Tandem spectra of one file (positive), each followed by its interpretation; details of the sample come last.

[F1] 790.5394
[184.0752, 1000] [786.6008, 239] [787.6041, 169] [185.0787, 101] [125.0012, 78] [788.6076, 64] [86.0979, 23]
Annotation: Ion formula C45H77NO8P+; adduct and structure open. Class: Glycerophospholipids. RT 10.2 min.
Peaks:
125.0012 = C2H6O4P+
184.0752 = C5H15NO4P+

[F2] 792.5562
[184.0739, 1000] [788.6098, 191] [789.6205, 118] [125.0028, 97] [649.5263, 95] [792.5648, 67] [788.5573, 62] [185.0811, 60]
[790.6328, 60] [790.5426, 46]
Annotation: Ion formula C45H79NO8P+; adduct and structure open. Class: Glycerophospholipids. RT 10.1 min.
Peaks:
184.0739 = C5H15NO4P+
185.0811 = C9H13O4+
649.5263 = C43H69O4+
792.5648 = precursor

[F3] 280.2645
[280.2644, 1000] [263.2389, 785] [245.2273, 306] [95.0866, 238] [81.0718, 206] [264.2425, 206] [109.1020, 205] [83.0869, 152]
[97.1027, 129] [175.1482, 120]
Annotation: Ion formula C18H34NO+; adduct and structure open. RT 9.8 min.
Peaks:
83.0869 = C6H11+
95.0866 = C7H11+
97.1027 = C7H13+
109.1020 = C8H13+
245.2273 = C18H29+
263.2389 = C18H31O+
280.2644 = precursor

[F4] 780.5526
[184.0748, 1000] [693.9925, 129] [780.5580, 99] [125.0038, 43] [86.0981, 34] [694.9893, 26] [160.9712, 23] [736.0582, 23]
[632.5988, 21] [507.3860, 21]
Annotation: Ion formula C42H80NNaO8P+; adduct and structure open. Class: Glycerophospholipids. This ion alone may not settle the call. RT 8.9 min.

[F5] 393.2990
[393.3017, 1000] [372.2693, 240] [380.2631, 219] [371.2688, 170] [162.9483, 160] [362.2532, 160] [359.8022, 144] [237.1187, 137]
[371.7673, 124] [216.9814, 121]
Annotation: Unknown. RT 9.9 min.

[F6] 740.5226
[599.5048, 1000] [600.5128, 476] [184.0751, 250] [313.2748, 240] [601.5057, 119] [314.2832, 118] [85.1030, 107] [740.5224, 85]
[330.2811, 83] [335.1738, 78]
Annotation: Ion formula C41H75NO8P+; adduct and structure open. RT 10.5 min.
Peaks:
184.0751 = C5H15NO4P+
313.2748 = C19H37O3+
330.2811 = C22H36NO+
599.5048 = C39H67O4+
600.5128 = C35H71NO4P+
740.5224 = precursor

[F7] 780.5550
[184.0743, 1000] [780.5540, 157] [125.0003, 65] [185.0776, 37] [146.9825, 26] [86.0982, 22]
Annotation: Ion formula C42H80NNaO8P+; adduct and structure open. Class: Glycerophospholipids. This ion alone may not settle the call. RT 10.3 min.

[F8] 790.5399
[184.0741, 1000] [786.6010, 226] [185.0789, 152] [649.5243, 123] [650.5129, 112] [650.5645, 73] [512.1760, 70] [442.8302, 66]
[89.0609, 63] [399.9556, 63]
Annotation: Ion formula probably C45H77NO8P+. RT 8.9 min.
Peaks:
184.0741 = C5H15NO4P+
649.5243 = C43H69O4+

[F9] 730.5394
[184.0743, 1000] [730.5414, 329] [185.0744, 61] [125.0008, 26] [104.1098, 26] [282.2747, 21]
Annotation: Lipid: PC 32:2 (C40H76NO8P, [M+H]+). RT 10.3 min.
Peaks:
184.0743 = C5H15NO4P+
730.5414 = precursor

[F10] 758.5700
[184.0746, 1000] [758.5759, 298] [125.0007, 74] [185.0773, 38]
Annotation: phosphatidylcholine; PC 34:2; C42H80NO8P; [M+H]+. Only the total of carbons and double bonds is known. RT 9.0 min.
Peaks:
125.0007 = C2H6O4P+
184.0746 = C5H15NO4P+
758.5759 = precursor

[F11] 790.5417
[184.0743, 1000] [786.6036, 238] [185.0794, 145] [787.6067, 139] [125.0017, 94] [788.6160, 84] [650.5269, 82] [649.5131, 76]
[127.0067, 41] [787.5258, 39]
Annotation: Ion formula C45H77NO8P+; adduct and structure open. Class: Glycerophospholipids. RT 9.5 min.
Peaks:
125.0017 = C2H6O4P+
184.0743 = C5H15NO4P+

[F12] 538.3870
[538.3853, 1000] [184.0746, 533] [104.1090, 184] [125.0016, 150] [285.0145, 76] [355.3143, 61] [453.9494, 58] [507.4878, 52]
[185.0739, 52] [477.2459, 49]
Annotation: Fragments are those of a lysophosphatidylcholine. Mass fits LPC 19:0, C27H56NO7P, as [M+H]+. RT 9.6 min.
Peaks:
125.0016 = C2H6O4P+
184.0746 = C5H15NO4P+
538.3853 = precursor

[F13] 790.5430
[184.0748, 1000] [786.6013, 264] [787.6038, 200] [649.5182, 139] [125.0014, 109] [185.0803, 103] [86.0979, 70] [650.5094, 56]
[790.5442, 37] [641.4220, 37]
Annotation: Ion formula C45H77NO8P+; adduct and structure open. Class: Glycerophospholipids. RT 9.5 min.
Peaks:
86.0979 = C5H12N+
125.0014 = C2H6O4P+
184.0748 = C5H15NO4P+
790.5442 = precursor

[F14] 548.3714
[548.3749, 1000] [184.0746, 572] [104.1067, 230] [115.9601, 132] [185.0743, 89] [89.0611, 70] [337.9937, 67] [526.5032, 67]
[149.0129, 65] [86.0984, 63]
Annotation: Lipid: LPC 20:2 (C28H54NO7P, [M+H]+). The chain is known only by its carbons and double bonds. RT 8.8 min.
Peaks:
184.0746 = C5H15NO4P+
548.3749 = precursor

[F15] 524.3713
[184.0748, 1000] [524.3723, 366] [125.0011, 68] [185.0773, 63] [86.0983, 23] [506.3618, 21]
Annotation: Ion formula C26H55NO7P+; adduct and structure open. RT 9.0 min.
Peaks:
125.0011 = C2H6O4P+
184.0748 = C5H15NO4P+
524.3723 = precursor

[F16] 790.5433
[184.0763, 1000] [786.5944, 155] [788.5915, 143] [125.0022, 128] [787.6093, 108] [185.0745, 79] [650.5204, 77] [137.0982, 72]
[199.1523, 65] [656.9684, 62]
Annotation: Precursor ion composition C45H77NO8P+; no structure assigned. RT 9.1 min.
Peaks:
137.0982 = C9H13O+
184.0763 = C12H10NO+

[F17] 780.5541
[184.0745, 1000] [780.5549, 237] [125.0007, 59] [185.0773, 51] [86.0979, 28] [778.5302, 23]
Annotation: Ion formula C42H80NNaO8P+; adduct and structure open. Class: Glycerophospholipids. This ion alone may not settle the call. RT 10.4 min.

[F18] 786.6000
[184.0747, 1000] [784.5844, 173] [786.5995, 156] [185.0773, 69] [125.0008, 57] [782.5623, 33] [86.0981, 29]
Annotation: phosphatidylcholine; PC 36:2; C44H84NO8P; [M+H]+. Sum composition; the individual chains are not resolved. RT 10.4 min.
Peaks:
125.0008 = C2H6O4P+
184.0747 = C5H15NO4P+
786.5995 = precursor

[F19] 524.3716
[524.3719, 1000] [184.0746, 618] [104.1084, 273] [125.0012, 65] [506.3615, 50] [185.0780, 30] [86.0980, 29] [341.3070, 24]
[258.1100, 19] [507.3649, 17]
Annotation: LPC 18:0, C26H54NO7P, [M+H]+; lysophosphatidylcholine by its class-specific fragments. The spectrum gives chain length, not branching or attachment site. RT 9.2 min.
Peaks:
86.0980 = C5H12N+
104.1084 = C5H14NO+
125.0012 = C2H6O4P+
184.0746 = C5H15NO4P+
506.3615 = C26H53NO6P+
524.3719 = precursor

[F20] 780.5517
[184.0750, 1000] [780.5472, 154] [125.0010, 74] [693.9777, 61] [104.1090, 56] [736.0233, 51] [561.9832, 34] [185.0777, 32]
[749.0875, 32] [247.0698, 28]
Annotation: Ion formula C42H80NNaO8P+; adduct and structure open. This ion alone may not settle the call. RT 8.9 min.

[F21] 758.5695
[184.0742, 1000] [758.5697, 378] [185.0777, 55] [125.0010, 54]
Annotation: [M+H]+ of PC 34:2, C42H80NO8P (rule-based lipid annotation). RT 9.5 min.
Peaks:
125.0010 = C2H6O4P+
184.0742 = C5H15NO4P+
758.5697 = precursor

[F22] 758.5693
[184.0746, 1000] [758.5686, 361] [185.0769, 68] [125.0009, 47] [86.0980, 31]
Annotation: [M+H]+ of PC 34:2, C42H80NO8P (rule-based lipid annotation). RT 10.1 min.
Peaks:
125.0009 = C2H6O4P+
184.0746 = C5H15NO4P+
758.5686 = precursor

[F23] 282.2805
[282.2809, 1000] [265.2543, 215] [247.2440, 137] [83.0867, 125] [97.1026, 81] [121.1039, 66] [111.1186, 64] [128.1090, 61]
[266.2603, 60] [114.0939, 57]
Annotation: Likely formula C18H35NO ([M+H]+, ion C18H36NO+). Class: Fatty Acyls. RT 10.2 min.
Peaks:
83.0867 = C6H11+
97.1026 = C7H13+
111.1186 = C8H15+
128.1090 = C7H14NO+
247.2440 = C18H31+
265.2543 = C18H33O+
282.2809 = precursor

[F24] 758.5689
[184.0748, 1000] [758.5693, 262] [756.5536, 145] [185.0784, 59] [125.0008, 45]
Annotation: phosphatidylcholine; PC 34:2; C42H80NO8P; [M+H]+. RT 10.3 min.
Peaks:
125.0008 = C2H6O4P+
184.0748 = C5H15NO4P+
758.5693 = precursor

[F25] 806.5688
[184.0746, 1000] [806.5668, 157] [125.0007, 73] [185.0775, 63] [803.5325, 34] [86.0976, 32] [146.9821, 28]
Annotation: Likely formula C46H80NO8P ([M+H]+, ion C46H81NO8P+). Class: Glycerophospholipids. RT 10.3 min.
Peaks:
125.0007 = C2H6O4P+
184.0746 = C5H15NO4P+
806.5668 = precursor

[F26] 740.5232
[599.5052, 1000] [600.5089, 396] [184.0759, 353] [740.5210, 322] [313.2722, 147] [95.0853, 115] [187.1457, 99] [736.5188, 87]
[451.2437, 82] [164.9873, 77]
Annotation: Ion formula C41H75NO8P+; adduct and structure open. Class: Glycerophospholipids. RT 10.5 min.
Peaks:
95.0853 = C7H11+
184.0759 = C5H15NO4P+
599.5052 = C39H67O4+
740.5210 = precursor

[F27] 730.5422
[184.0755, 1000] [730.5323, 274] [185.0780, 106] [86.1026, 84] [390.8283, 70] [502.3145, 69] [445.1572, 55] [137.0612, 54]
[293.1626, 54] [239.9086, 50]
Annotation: Fragments are those of a phosphatidylcholine. Mass fits PC 32:2, C40H76NO8P, as [M+H]+. Sum composition; the individual chains are not resolved. RT 9.5 min.
Peaks:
137.0612 = C8H9O2+
184.0755 = C5H15NO4P+

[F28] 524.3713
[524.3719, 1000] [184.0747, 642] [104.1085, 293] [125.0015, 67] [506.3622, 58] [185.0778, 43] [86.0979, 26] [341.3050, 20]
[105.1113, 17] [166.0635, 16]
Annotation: Fragments are those of a lysophosphatidylcholine. Mass fits LPC 18:0, C26H54NO7P, as [M+H]+. Branching and the place of the chain on the backbone are not determined. RT 9.2 min.
Peaks:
86.0979 = C5H12N+
104.1085 = C5H14NO+
125.0015 = C2H6O4P+
184.0747 = C5H15NO4P+
506.3622 = C26H53NO6P+
524.3719 = precursor

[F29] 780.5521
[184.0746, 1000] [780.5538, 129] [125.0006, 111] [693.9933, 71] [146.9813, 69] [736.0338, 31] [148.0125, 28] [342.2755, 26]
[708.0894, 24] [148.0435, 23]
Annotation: Likely formula C44H78NO8P ([M+H]+, ion C44H79NO8P+). RT 9.1 min.
Peaks:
125.0006 = C2H6O4P+
184.0746 = C5H15NO4P+
780.5538 = precursor

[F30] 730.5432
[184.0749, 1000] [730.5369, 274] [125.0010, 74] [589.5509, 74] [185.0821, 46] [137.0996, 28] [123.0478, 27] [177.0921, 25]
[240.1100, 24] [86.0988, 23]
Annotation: PC 32:2, C40H76NO8P, [M+H]+; phosphatidylcholine by its class-specific fragments. Only the total of carbons and double bonds is known. RT 10.5 min.
Peaks:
125.0010 = C2H6O4P+
184.0749 = C5H15NO4P+
185.0821 = C9H13O4+
730.5369 = precursor

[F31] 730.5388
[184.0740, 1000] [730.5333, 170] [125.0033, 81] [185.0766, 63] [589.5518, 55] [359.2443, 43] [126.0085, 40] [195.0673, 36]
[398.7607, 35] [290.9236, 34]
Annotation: Fragments are those of a phosphatidylcholine. Mass fits PC 32:2, C40H76NO8P, as [M+H]+. RT 9.6 min.
Peaks:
184.0740 = C5H15NO4P+

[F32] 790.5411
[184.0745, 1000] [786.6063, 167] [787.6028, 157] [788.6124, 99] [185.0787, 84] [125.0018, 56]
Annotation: Ion formula C45H77NO8P+; adduct and structure open. Class: Glycerophospholipids. RT 10.2 min.
Peaks:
125.0018 = C2H6O4P+
184.0745 = C5H15NO4P+

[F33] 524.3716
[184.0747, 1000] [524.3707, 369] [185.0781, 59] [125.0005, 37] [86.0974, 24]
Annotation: Ion formula C26H55NO7P+; adduct and structure open. Class: Glycerophospholipids. RT 9.0 min.
Peaks:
184.0747 = C5H15NO4P+
524.3707 = precursor

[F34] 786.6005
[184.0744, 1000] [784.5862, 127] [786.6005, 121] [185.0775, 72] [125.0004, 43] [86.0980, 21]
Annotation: Fragments are those of a phosphatidylcholine. Mass fits PC 36:2, C44H84NO8P, as [M+H]+. Only the total of carbons and double bonds is known. RT 10.3 min.
Peaks:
125.0004 = C2H6O4P+
184.0744 = C5H15NO4P+
786.6005 = precursor

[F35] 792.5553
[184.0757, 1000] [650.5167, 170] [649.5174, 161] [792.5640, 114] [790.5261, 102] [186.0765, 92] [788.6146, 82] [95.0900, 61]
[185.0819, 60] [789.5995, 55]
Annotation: Likely formula C45H78NO8P ([M+H]+, ion C45H79NO8P+). Class: Glycerophospholipids. RT 9.8 min.
Peaks:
184.0757 = C5H15NO4P+
186.0765 = C8H12NO4+
792.5640 = precursor

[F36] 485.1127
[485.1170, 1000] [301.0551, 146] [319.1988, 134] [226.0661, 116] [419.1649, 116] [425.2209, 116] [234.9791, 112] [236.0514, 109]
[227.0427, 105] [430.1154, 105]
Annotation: Ion formula C23H21F3N2NaO3S+; adduct and structure open. This ion alone may not settle the call. RT 10.0 min.

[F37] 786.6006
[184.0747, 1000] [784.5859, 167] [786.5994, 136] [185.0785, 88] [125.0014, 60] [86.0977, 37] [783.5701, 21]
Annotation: phosphatidylcholine; PC 36:2; C44H84NO8P; [M+H]+. RT 10.3 min.
Peaks:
125.0014 = C2H6O4P+
184.0747 = C5H15NO4P+
786.5994 = precursor

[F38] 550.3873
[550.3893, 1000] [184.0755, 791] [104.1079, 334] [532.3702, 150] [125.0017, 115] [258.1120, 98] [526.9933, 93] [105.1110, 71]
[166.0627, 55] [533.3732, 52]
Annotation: lysophosphatidylcholine; LPC 20:1; C28H56NO7P; [M+H]+. RT 9.3 min.
Peaks:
104.1079 = C5H14NO+
125.0017 = C2H6O4P+
184.0755 = C5H15NO4P+
258.1120 = C8H21NO6P+
550.3893 = precursor

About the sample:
Organism: Mus musculus
Acquired on: maXis 4G
Preparation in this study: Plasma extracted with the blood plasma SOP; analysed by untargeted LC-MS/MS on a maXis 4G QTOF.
Run details: group: specific-pathogen-free mouse
Project: Nobel twin study blood plasma
